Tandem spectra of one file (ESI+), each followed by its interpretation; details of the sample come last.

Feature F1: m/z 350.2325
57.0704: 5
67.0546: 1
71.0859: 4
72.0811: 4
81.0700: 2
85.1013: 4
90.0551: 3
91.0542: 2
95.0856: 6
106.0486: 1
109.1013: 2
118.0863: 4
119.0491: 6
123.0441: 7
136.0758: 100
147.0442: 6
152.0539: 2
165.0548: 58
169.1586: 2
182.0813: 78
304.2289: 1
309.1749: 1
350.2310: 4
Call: Putatively Tyr-C11:0 (C20H31NO4, [M+H]+): C(CCCC)CCCCCC(=O)NC(Cc1ccc(O)cc1)C(=O)O Chain isomers are possible. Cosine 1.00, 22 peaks. Eluted at 5.7 min.
Fragment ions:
m/z 350.2310 C20H32NO4+ (precursor)
m/z 182.0813 C9H12NO3+
m/z 169.1586 C11H21O+
m/z 165.0548 C9H9O3+
m/z 147.0442 C9H7O2+
m/z 136.0758 C8H10NO+
m/z 123.0441 C7H7O2+
m/z 119.0491 C8H7O+
m/z 118.0863 C5H12NO2+
m/z 109.1013 C8H13+
m/z 95.0856 C7H11+
m/z 91.0542 C7H7+
m/z 90.0551 C3H8NO2+
m/z 85.1013 C6H13+
m/z 81.0700 C6H9+
m/z 72.0811 C4H10N+
m/z 71.0859 C5H11+
m/z 67.0546 C5H7+
m/z 57.0704 C4H9+

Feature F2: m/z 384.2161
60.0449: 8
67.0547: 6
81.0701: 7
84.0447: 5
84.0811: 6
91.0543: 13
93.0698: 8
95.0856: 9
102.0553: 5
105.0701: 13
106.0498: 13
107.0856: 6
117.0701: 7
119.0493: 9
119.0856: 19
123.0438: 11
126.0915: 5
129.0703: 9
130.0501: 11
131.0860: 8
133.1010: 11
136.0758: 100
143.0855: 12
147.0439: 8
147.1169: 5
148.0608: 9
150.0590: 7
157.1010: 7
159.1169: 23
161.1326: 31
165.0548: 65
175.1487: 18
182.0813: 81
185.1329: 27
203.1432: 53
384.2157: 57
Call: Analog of FA 20:4 amide of tyrosine; mass difference -84.0939, -C6H12. That gives C23H29NO4 ([M+H]+). Treat the relationship as a lead only. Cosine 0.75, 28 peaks. Eluted at 5.6 min.
Fragment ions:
m/z 384.2157 C23H30NO4+ (precursor)
m/z 203.1432 C14H19O+
m/z 185.1329 C14H17+
m/z 182.0813 C9H12NO3+
m/z 175.1487 C13H19+
m/z 165.0548 C9H9O3+
m/z 161.1326 C12H17+
m/z 157.1010 C12H13+
m/z 147.1169 C11H15+
m/z 147.0439 C9H7O2+
m/z 143.0855 C11H11+
m/z 136.0758 C8H10NO+
m/z 133.1010 C10H13+
m/z 131.0860 C10H11+
m/z 123.0438 C7H7O2+
m/z 119.0856 C9H11+
m/z 119.0493 C8H7O+
m/z 117.0701 C9H9+
m/z 107.0856 C8H11+
m/z 105.0701 C8H9+
m/z 95.0856 C7H11+
m/z 93.0698 C7H9+
m/z 91.0543 C7H7+
m/z 81.0701 C6H9+
m/z 67.0547 C5H7+

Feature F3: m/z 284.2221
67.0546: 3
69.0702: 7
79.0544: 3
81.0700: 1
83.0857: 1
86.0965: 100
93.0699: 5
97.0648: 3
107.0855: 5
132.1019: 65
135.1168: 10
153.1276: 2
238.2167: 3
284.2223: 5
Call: Ion C16H30NO3+, likely [M+H]+ of C16H29NO3; structure open. Class: Carboxylic acids and derivatives. Estimated probability 0.73. Eluted at 5.7 min.
Fragment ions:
m/z 284.2223 C16H30NO3+ (precursor)
m/z 135.1168 C10H15+
m/z 132.1019 C6H14NO2+
m/z 107.0855 C8H11+
m/z 93.0699 C7H9+
m/z 86.0965 C5H12N+
m/z 69.0702 C5H9+

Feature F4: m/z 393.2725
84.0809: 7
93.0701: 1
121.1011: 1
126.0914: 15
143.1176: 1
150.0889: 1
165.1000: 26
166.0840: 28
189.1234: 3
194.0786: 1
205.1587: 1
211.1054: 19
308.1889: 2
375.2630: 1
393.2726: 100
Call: Ion C20H38N2NaO4+, likely [M+Na]+ of C20H38N2O4; structure open. Class: Carboxylic acids and derivatives. Estimated probability 0.98. Eluted at 5.6 min.
Ranked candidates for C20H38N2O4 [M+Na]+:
CCCCCCCCCCCC(=O)NC(CCCCNC(C)=O)C(=O)O (in silico), p=0.21
none of these, p=0.79
Fragment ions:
m/z 393.2726 C20H38N2NaO4+ (precursor)
m/z 375.2630 C20H36N2NaO3+ (loss of H2O)
m/z 211.1054 C8H16N2NaO3+
m/z 205.1587 C14H21O+
m/z 189.1234 C8H17N2O3+
m/z 166.0840 C7H13NNaO2+
m/z 165.1000 C7H14N2NaO+
m/z 150.0889 C7H13NNaO+
m/z 126.0914 C7H12NO+
m/z 84.0809 C5H10N+

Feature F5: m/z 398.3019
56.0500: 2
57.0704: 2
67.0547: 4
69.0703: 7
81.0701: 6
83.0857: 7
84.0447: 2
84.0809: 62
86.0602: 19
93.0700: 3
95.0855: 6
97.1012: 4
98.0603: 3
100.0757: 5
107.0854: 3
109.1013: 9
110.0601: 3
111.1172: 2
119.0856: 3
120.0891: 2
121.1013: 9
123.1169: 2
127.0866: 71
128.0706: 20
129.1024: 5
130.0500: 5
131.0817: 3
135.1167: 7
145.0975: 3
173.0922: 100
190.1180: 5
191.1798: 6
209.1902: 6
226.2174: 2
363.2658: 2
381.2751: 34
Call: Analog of FA 14:1 amide of citrulline; mass difference +14.0157, +CH2. Ion C21H40N3O4+, neutral C21H39N3O4. Likely change: one more CH2 (methylated form or homolog). Treat the relationship as a lead only. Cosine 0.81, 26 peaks. Eluted at 5.6 min.
Fragment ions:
m/z 209.1902 C14H25O+
m/z 191.1798 C14H23+
m/z 173.0922 C7H13N2O3+
m/z 135.1167 C10H15+
m/z 129.1024 C6H13N2O+
m/z 128.0706 C6H10NO2+
m/z 127.0866 C6H11N2O+
m/z 123.1169 C9H15+
m/z 121.1013 C9H13+
m/z 111.1172 C8H15+
m/z 110.0601 C6H8NO+
m/z 109.1013 C8H13+
m/z 107.0854 C8H11+
m/z 100.0757 C5H10NO+
m/z 98.0603 C5H8NO+
m/z 97.1012 C7H13+
m/z 95.0855 C7H11+
m/z 93.0700 C7H9+
m/z 86.0602 C4H8NO+
m/z 84.0809 C5H10N+
m/z 84.0447 C4H6NO+
m/z 83.0857 C6H11+
m/z 81.0701 C6H9+
m/z 69.0703 C5H9+
m/z 67.0547 C5H7+
m/z 57.0704 C4H9+

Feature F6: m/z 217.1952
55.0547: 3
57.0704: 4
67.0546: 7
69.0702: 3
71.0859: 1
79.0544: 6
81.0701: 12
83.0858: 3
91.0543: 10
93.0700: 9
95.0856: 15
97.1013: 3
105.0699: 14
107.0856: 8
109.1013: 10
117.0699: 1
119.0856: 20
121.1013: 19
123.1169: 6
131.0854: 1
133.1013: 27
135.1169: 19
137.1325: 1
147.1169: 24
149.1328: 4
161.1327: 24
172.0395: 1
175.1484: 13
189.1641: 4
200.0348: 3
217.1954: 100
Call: Ion formula C16H25+; adduct and structure open. Estimated probability 1.00. Eluted at 5.7 min.
Fragment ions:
m/z 217.1954 C16H25+ (precursor)
m/z 189.1641 C14H21+ (loss of C2H4)
m/z 175.1484 C13H19+ (loss of C3H6)
m/z 161.1327 C12H17+ (loss of C4H8)
m/z 149.1328 C11H17+ (loss of C5H8)
m/z 147.1169 C11H15+ (loss of C5H10)
m/z 137.1325 C10H17+ (loss of C6H8)
m/z 135.1169 C10H15+ (loss of C6H10)
m/z 133.1013 C10H13+ (loss of C6H12)
m/z 131.0854 C10H11+ (loss of C6H14)
m/z 123.1169 C9H15+ (loss of C7H10)
m/z 121.1013 C9H13+ (loss of C7H12)
m/z 119.0856 C9H11+ (loss of C7H14)
m/z 109.1013 C8H13+
m/z 107.0856 C8H11+
m/z 105.0699 C8H9+
m/z 97.1013 C7H13+
m/z 95.0856 C7H11+
m/z 93.0700 C7H9+
m/z 91.0543 C7H7+
m/z 83.0858 C6H11+
m/z 81.0701 C6H9+
m/z 79.0544 C6H7+
m/z 71.0859 C5H11+
m/z 69.0702 C5H9+
m/z 67.0546 C5H7+
m/z 57.0704 C4H9+
m/z 55.0547 C4H7+

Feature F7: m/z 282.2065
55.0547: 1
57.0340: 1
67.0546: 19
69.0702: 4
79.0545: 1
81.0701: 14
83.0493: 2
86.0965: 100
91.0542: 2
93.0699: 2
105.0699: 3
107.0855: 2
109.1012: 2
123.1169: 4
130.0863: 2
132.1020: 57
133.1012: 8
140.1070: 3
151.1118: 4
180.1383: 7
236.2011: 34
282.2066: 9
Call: Ion C16H28NO3+, likely [M+H]+ of C16H27NO3; structure open. Class: Carboxylic acids and derivatives. Estimated probability 0.89. Eluted at 5.6 min.
Fragment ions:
m/z 282.2066 C16H28NO3+ (precursor)
m/z 236.2011 C15H26NO+ (loss of CH2O2)
m/z 180.1383 C11H18NO+
m/z 151.1118 C10H15O+
m/z 133.1012 C10H13+
m/z 132.1020 C6H14NO2+
m/z 123.1169 C9H15+
m/z 86.0965 C5H12N+
m/z 81.0701 C6H9+
m/z 69.0702 C5H9+
m/z 67.0546 C5H7+

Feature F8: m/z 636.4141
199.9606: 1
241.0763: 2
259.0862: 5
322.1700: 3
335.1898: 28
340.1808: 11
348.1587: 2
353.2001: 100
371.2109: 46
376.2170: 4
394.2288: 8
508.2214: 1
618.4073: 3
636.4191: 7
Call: No annotation. Eluted at 5.7 min.

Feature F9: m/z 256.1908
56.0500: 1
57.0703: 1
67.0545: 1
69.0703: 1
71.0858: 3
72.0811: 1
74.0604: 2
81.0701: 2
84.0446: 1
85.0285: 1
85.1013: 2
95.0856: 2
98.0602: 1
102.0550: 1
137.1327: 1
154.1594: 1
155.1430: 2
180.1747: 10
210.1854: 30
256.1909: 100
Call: Ion formula C14H26NO3+; adduct and structure open. Class: Carboxylic acids and derivatives. Estimated probability 0.99. Eluted at 5.7 min.
Fragment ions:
m/z 256.1909 C14H26NO3+ (precursor)
m/z 210.1854 C13H24NO+ (loss of CH2O2)
m/z 180.1747 C12H22N+ (loss of C2H4O3)
m/z 155.1430 C10H19O+
m/z 95.0856 C7H11+
m/z 85.1013 C6H13+
m/z 81.0701 C6H9+
m/z 74.0604 C3H8NO+
m/z 71.0858 C5H11+
m/z 57.0703 C4H9+

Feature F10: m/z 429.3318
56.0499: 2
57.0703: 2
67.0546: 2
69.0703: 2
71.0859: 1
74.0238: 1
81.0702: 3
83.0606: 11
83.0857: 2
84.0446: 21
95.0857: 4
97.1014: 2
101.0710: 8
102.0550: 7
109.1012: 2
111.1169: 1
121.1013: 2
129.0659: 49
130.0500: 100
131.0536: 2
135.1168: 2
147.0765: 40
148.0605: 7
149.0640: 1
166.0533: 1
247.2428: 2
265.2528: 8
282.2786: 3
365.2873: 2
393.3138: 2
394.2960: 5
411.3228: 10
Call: Ion C23H45N2O5+, likely [M+H]+ of C23H44N2O5; structure open. Class: Carboxylic acids and derivatives. Estimated probability 0.99. Eluted at 5.6 min.
Fragment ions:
m/z 411.3228 C23H43N2O4+ (loss of H2O)
m/z 394.2960 C23H40NO4+ (loss of H2O + NH3)
m/z 265.2528 C18H33O+
m/z 148.0605 C5H10NO4+
m/z 147.0765 C5H11N2O3+
m/z 130.0500 C5H8NO3+
m/z 129.0659 C5H9N2O2+
m/z 102.0550 C4H8NO2+
m/z 101.0710 C4H9N2O+
m/z 84.0446 C4H6NO+
m/z 83.0606 C4H7N2+

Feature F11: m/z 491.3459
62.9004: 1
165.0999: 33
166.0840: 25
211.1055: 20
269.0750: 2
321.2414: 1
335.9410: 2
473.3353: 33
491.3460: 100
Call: Ion C26H48N2NaO5+, likely [M+Na]+ of C26H48N2O5; structure open. Class: Carboxylic acids and derivatives. Estimated probability 0.93. Eluted at 5.6 min.
Fragment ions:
m/z 491.3460 C26H48N2NaO5+ (precursor)
m/z 473.3353 C26H46N2NaO4+ (loss of H2O)
m/z 211.1055 C8H16N2NaO3+
m/z 166.0840 C7H13NNaO2+
m/z 165.0999 C7H14N2NaO+

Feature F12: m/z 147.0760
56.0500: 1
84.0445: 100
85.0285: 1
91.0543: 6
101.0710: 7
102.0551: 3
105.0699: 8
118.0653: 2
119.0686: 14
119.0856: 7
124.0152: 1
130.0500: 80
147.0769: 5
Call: Ion formula C5H11N2O3+; adduct and structure open. Estimated probability 1.00. Co-elutes with F10, which gives this ion as a fragment: possibly formed in the source. Eluted at 5.6 min.
Fragment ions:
m/z 147.0769 C5H11N2O3+ (precursor)
m/z 130.0500 C5H8NO3+ (loss of NH3)
m/z 101.0710 C4H9N2O+ (loss of CH2O2)
m/z 84.0445 C4H6NO+ (loss of CH5NO2)

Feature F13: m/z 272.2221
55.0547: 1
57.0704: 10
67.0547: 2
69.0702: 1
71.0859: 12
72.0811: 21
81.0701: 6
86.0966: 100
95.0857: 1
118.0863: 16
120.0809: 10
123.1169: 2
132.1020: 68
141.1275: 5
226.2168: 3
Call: Ion C15H30NO3+, likely [M+H]+ of C15H29NO3; structure open. Class: Carboxylic acids and derivatives. Estimated probability 0.99. Eluted at 5.7 min.
Ranked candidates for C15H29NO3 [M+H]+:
Leu-C9:0, CCCCCCCCC(=O)NC(CC(C)C)C(=O)O (in silico), p=0.12
4-methyl-2-(7-methyloctanoylamino)pentanoic acid, CC(C)CCCCCC(=O)NC(CC(C)C)C(=O)O, p=0.04
none of these, p=0.84
Fragment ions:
m/z 141.1275 C9H17O+
m/z 132.1020 C6H14NO2+
m/z 120.0809 C8H10N+
m/z 118.0863 C5H12NO2+
m/z 86.0966 C5H12N+
m/z 81.0701 C6H9+
m/z 72.0811 C4H10N+
m/z 71.0859 C5H11+
m/z 57.0704 C4H9+

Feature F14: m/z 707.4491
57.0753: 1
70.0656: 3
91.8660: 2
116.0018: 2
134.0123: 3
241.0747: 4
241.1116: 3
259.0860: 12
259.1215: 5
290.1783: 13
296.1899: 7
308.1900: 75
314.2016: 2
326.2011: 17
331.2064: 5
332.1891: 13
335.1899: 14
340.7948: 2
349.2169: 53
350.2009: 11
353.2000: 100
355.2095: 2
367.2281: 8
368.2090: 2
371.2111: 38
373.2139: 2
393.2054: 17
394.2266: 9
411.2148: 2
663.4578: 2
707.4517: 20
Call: Unknown. Eluted at 5.6 min.

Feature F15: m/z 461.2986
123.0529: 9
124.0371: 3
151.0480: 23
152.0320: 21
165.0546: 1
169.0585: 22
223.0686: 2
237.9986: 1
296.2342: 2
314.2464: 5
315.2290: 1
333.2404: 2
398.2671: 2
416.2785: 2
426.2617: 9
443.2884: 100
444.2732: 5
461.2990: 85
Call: Ion C24H42N2NaO5+, likely [M+Na]+ of C24H42N2O5; structure open. Class: Carboxylic acids and derivatives. Estimated probability 0.97. Eluted at 5.7 min.
Fragment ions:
m/z 461.2990 C24H42N2NaO5+ (precursor)
m/z 444.2732 C24H39NNaO5+ (loss of NH3)
m/z 443.2884 C24H40N2NaO4+ (loss of H2O)
m/z 314.2464 C19H33NNaO+
m/z 169.0585 C5H10N2NaO3+
m/z 152.0320 C5H7NNaO3+
m/z 151.0480 C5H8N2NaO2+
m/z 123.0529 C4H8N2NaO+

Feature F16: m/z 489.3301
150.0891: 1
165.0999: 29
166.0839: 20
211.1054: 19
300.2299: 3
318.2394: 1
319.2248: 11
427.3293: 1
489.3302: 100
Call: Ion C26H46N2NaO5+, likely [M+Na]+ of C26H46N2O5; structure open. Class: Carboxylic acids and derivatives. Estimated probability 0.96. Eluted at 5.7 min.
Fragment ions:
m/z 489.3302 C26H46N2NaO5+ (precursor)
m/z 319.2248 C18H32NaO3+
m/z 300.2299 C18H31NNaO+
m/z 211.1054 C8H16N2NaO3+
m/z 166.0839 C7H13NNaO2+
m/z 165.0999 C7H14N2NaO+

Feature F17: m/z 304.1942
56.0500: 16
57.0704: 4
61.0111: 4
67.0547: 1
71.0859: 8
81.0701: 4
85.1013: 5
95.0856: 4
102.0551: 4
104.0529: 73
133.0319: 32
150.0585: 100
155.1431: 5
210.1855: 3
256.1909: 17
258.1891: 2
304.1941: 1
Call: Level 2: C15H29NO3S | [M+H]+ | CCCCCCCCCC(=O)NC(CCSC)C(=O)O Stereochemistry is not determined. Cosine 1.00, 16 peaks. Eluted at 5.7 min.
Fragment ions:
m/z 304.1941 C15H30NO3S+ (precursor)
m/z 258.1891 C14H28NOS+ (loss of CH2O2)
m/z 256.1909 C14H26NO3+ (loss of CH4S)
m/z 210.1855 C13H24NO+ (loss of C2H6O2S)
m/z 155.1431 C10H19O+
m/z 150.0585 C5H12NO2S+
m/z 133.0319 C5H9O2S+
m/z 104.0529 C4H10NS+
m/z 102.0551 C4H8NO2+
m/z 95.0856 C7H11+
m/z 85.1013 C6H13+
m/z 81.0701 C6H9+
m/z 71.0859 C5H11+
m/z 67.0547 C5H7+
m/z 61.0111 C2H5S+
m/z 57.0704 C4H9+
m/z 56.0500 C3H6N+

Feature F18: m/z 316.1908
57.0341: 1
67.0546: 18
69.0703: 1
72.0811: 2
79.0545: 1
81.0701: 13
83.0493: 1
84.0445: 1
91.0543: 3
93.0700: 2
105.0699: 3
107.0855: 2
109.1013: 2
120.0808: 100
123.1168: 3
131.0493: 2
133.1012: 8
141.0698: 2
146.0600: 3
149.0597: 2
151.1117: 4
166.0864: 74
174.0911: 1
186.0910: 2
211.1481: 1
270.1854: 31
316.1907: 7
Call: C19H25NO3, seen as [M+H]+: FA 10:2 amide of phenylalanine. The chain is known only by its carbons and double bonds. Compound class: N-acyl amide. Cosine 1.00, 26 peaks. Eluted at 5.7 min.
Fragment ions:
m/z 316.1907 C19H26NO3+ (precursor)
m/z 270.1854 C18H24NO+ (loss of CH2O2)
m/z 211.1481 C16H19+
m/z 186.0910 C12H12NO+
m/z 174.0911 C11H12NO+
m/z 166.0864 C9H12NO2+
m/z 151.1117 C10H15O+
m/z 149.0597 C9H9O2+
m/z 146.0600 C9H8NO+
m/z 141.0698 C11H9+
m/z 133.1012 C10H13+
m/z 131.0493 C9H7O+
m/z 123.1168 C9H15+
m/z 120.0808 C8H10N+
m/z 109.1013 C8H13+
m/z 107.0855 C8H11+
m/z 105.0699 C8H9+
m/z 93.0700 C7H9+
m/z 91.0543 C7H7+
m/z 84.0445 C4H6NO+
m/z 83.0493 C5H7O+
m/z 81.0701 C6H9+
m/z 79.0545 C6H7+
m/z 72.0811 C4H10N+
m/z 69.0703 C5H9+
m/z 67.0546 C5H7+
m/z 57.0341 C3H5O+

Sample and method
Organism listed for the study: Bacteria
Mass spectrometer: Q Exactive
Study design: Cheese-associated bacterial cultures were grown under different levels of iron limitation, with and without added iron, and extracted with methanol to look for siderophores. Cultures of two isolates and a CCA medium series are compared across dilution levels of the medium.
Run details: strain: JB182
Study: Cheese culture extracts 20190516
Tags: cheese, bacteria, siderophore
MassIVE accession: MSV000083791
